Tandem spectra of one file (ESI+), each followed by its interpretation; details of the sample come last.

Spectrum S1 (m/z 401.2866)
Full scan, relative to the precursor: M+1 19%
60.0556/7
69.0697/10 (C5H9+)
70.0650/61 (C4H8N+)
86.0964/100 (C5H12N+)
95.0607/4 (C5H7N2+)
112.0869/12 (C5H10N3+)
113.0711/4
115.0868/9 (C5H11N2O+)
156.1129/4
175.1188/27 (C6H15N4O2+)
185.1054/4
194.1173/4
228.1714/5
229.1553/5 (C11H21N2O3+)
253.1661/18 (C12H21N4O2+)
271.1761/19 (C12H23N4O3+)
288.2029/68 (C12H26N5O3+)
401.2875/22 (precursor)
-> isoleucylleucylarginine, CCC(C)C(N)C(=O)NC(CC(C)C)C(=O)NC(CCCN=C(N)N)C(=O)O or a close isomer (C18H36N6O4, [M+H]+). Likely class: Polypeptides. Confidence 0.94. It comes off at 8.7 min. CE 50.

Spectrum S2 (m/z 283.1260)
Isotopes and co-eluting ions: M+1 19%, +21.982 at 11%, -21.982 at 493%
84.0040/42
126.0931/45
136.0754/72 (C8H10NO+)
141.9314/40
152.0317/94 (C5H7NNaO3+)
170.0429/71 (C5H9NNaO4+)
283.1269/100 (precursor)
-> Ion C11H20N2NaO5+, likely [M+Na]+ of C11H20N2O5; structure open. Likely class: Carboxylic acids and derivatives. Confidence 0.94. It comes off at 8.7 min. CE 50.
Candidates for C11H20N2O5 [M+Na]+, with the chance of each: 5% Leu-Glu, CC(C)CC(N)C(=O)NC(CCC(=O)O)C(=O)O; 5% Isoleucylglutamate, CCC(C)C(N)C(=O)NC(CCC(=O)O)C(=O)O; 90% none of these

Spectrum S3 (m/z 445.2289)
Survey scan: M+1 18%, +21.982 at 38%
70.0651/100 (C4H8N+)
73.0630/7
86.0965/16 (C5H12N+)
110.9433/7
173.1300/8
205.0751/8 (C14H9N2+)
245.1127/25 (C10H17N2O5+)
-> Ion C19H33N4O8+, likely [M+H]+ of C19H32N4O8; structure open. Likely class: Polypeptides. Confidence 0.99. It comes off at 8.7 min. CE 50.

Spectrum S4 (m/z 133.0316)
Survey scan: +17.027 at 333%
44.9793/24 (CHS+ (loss of C4H8O2))
49.9255/4
53.0387/5 (C4H5+ (loss of CH4O2S))
57.0334/10 (C3H5O+ (loss of C2H4OS))
58.9949/14 (C2H3S+ (loss of C3H6O2))
61.0105/93 (C2H5S+ (loss of C3H4O2))
69.0532/5
74.9897/5 (C2H3OS+ (loss of C3H6O))
84.9320/4
85.0109/7 (C4H5S+ (loss of CH4O2))
85.0281/8 (C4H5O2+ (loss of CH4S))
86.0965/6
87.0261/100 (C4H7S+ (loss of CH2O2))
87.0632/12
87.0995/23
105.0004/8 (C3H5O2S+ (loss of C2H4))
105.0370/5 (C4H9OS+ (loss of CO))
133.0316/34 (precursor)
-> Composition C5H9O2S+; not identified further. May be an in-source fragment. Confidence 1.00. It comes off at 8.7 min. CE 50.

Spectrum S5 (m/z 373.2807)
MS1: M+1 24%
58.0902/10
60.0146/11
84.0806/94 (C5H10N+)
86.0963/100 (C5H12N+)
92.8871/9
129.1020/53 (C6H13N2O+)
130.0863/26 (C6H12NO2+)
147.1133/15 (C6H15N2O2+)
164.9208/19
199.1813/13 (C11H23N2O+)
-> Tentative: isoleucylisoleucyllysine (C18H36N4O4, [M+H]+), CCC(C)C(N)C(=O)NC(C(=O)NC(CCCCN)C(=O)O)C(C)CC, or a close isomer. (Organic Polymers / Polypeptides). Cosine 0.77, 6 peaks. It comes off at 8.7 min. CE 50.

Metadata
Organism or sample type: Escherichia coli
Mass spectrometer: Thermo Orbitrap Exploris 240
Strain: clinical isolate
Material: culture supernatant
Treatment: untreated growth control
Time: 2 h
Sample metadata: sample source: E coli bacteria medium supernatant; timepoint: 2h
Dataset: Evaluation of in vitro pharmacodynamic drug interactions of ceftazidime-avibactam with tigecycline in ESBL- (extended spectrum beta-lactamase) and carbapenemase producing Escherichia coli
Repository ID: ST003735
